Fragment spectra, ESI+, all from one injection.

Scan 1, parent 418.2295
strong (>30%): 60.0453 [C2H6NO+] 86.0971 [C5H12N+] 129.1025 [C6H13N2O+] 130.0501 [C5H8NO3+] 147.0765 [C5H11N2O3+] 157.1335 [C8H17N2O+] 234.1083 [C8H16N3O5+ (C9H16N2O2 lost)]
medium (5-30%): 70.0296 [C3H4NO+] 84.0452 [C4H6NO+] 84.0814 [C5H10N+] 105.0663 [C3H9N2O2+] 108.0812 [C7H10N+] 110.0603 [C6H8NO+] 152.0709 [C8H10NO2+] 170.0447 [C7H8NO4+] 181.0610 [C8H9N2O3+] 185.1284 [C9H17N2O2+] 199.0718 [C8H11N2O4+] 216.0975 [C8H14N3O4+] 217.0822 [C8H13N2O5+] 272.1602 [C12H22N3O4+ (C5H10N2O3 lost)] 400.2185 [C17H30N5O6+ (H2O lost)]
weak (<5%): 72.0816 85.0286 [C4H5O2+] 101.0715 127.0388 150.0550 [C8H8NO2+] 171.0766 [C7H11N2O3+]
Interpretation: Likely formula C17H31N5O7 ([M+H]+, ion C17H32N5O7+). Estimated probability 0.99. CE 27.5.
Structure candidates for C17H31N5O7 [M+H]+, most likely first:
CC(C)CC(NC(=O)C(C)N)C(=O)NC(CO)C(=O)NC(CCC(N)=O)C(=O)O (in silico) (5%)
CCC(C)C(NC(=O)C(C)N)C(=O)NC(CO)C(=O)NC(CCC(N)=O)C(=O)O (in silico) (5%)
none of these (90%)

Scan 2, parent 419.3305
strong (>30%): 419.3305 [precursor]
medium (5-30%): 69.0707 [C5H9+] 81.0704 [C6H9+] 95.0860 [C7H11+] 107.0860 [C8H11+] 109.1015 [C8H13+] 119.0859 [C9H11+] 121.1016 [C9H13+] 123.1169 [C9H15+] 141.1268 [C9H17O+] 145.1013 [C11H13+] 147.1169 [C11H15+] 169.1012 [C13H13+] 171.1170 [C13H15+] 183.1166 [C14H15+] 185.1326 [C14H17+] 197.1329 [C15H17+] 223.1486 [C17H19+ (C13H24O lost)] 225.1642 [C17H21+ (C13H22O lost)] 237.1646 [C18H21+ (C12H22O lost)] 251.1796 [C19H23+ (C11H20O lost)] 401.3205 [C30H41+ (H2O lost)]
weak (<5%): 67.0550 [C5H7+] 133.1011 [C10H13+] 135.1170 [C10H15+] 159.1168 [C12H15+] 199.1479 [C15H19+] 209.1326 [C16H17+]
Interpretation: Tentative composition C30H43O+. Estimated probability 0.76. CE 27.5.

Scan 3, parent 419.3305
strong (>30%): 419.3304 [precursor]
medium (5-30%): 69.0706 [C5H9+] 81.0705 [C6H9+] 93.0704 [C7H9+] 95.0861 [C7H11+] 105.0704 [C8H9+] 107.0858 [C8H11+] 109.1016 [C8H13+] 119.0859 [C9H11+] 121.1016 [C9H13+] 133.1014 [C10H13+] 135.1169 [C10H15+] 145.1009 [C11H13+] 147.1170 [C11H15+] 157.1011 [C12H13+] 159.1171 [C12H15+] 161.1327 [C12H17+] 171.1166 [C13H15+] 173.1330 [C13H17+] 175.1476 [C13H19+] 185.1322 [C14H17+] 187.1482 [C14H19+] 199.1485 [C15H19+] 201.1644 [C15H21+] 239.1788 361.2880 401.3210 [C30H41+ (H2O lost)]
weak (<5%): 67.0550 [C5H7+]
Interpretation: Tentative composition C30H43O+. Estimated probability 0.76. CE 27.5.

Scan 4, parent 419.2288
strong (>30%): 70.0660 [C4H8N+] 120.0811 [C8H10N+] 173.0921 [C7H13N2O3+]
medium (5-30%): 72.0816 [C4H10N+]
weak (<5%): 74.0608 86.0971 219.1500 [C13H19N2O+] 247.1441
Interpretation: Likely formula C21H30N4O5 ([M+H]+, ion C21H31N4O5+). Estimated probability 0.98. CE 27.5.
Structure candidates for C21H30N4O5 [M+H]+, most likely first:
CC(C)C(NC(=O)C(N)Cc1ccccc1)C(=O)N1CCCC1C(=O)NCC(=O)O (in silico) (14%)
none of these (86%)

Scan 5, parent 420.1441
strong (>30%): 322.1075 [C19H16NO4+ (C5H6O2 lost)] 420.1446 [precursor]
medium (5-30%): 307.0836 [C18H13NO4+•]
weak (<5%): 114.0912 336.1234
Interpretation: Composition C24H22NO6+; not identified further. Estimated probability 0.99. CE 27.5.

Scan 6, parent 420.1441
strong (>30%): 322.1075 [C19H16NO4+ (C5H6O2 lost)] 420.1446 [precursor]
medium (5-30%): 307.0836 [C18H13NO4+•]
weak (<5%): 114.0912 336.1234
Interpretation: Composition C24H22NO6+; not identified further. Estimated probability 0.99. CE 27.5.

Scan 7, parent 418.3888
strong (>30%): 326.3419 [C21H44NO+ (C3H8O3 lost)] 418.3891 [precursor]
medium (5-30%): 58.0660 [C3H8N+] 74.0608 [C3H8NO+] 86.0608 [C4H8NO+] 88.0763 [C4H10NO+] 104.0713 [C4H10NO2+] 132.1016 [C6H14NO2+] 370.3676 [C23H48NO2+ (CH4O2 lost)]
weak (<5%): 56.0504 [C3H6N+] 57.0708 [C4H9+] 60.0453 66.0294 71.0862 [C5H11+] 75.0833 85.1018 118.0863 [C5H12NO2+] 162.1127 [C7H16NO3+] 166.1078 283.8975 309.2474 309.9645 338.3397 389.7527
Interpretation: Composition C24H52NO4+; not identified further. Estimated probability 0.95. CE 27.5.

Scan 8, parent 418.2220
strong (>30%): 105.0703 [C8H9+] 121.0650 [C8H9O+]
medium (5-30%): 69.0343 [C4H5O+] 93.0704 [C7H9+] 267.1224 [C13H16N4NaO+ (C9H13NO lost)] 298.2732 387.1800 [C21H24N4NaO2+ (CH5N lost)]
weak (<5%): 55.0551 67.0549 69.0706 81.0341 81.0706 83.0498 83.0862 [C6H11+] 85.0290 95.0861 109.1014 111.0443 119.0496 129.0545 147.0655 280.2627 418.2203 [precursor]
Interpretation: Formula only (level 4): C22H29N5O2, [M+Na]+. CE 27.5.

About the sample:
Species named by the depositors: Astragalus membranaceus
Mass spectrometer: Q Exactive
Title: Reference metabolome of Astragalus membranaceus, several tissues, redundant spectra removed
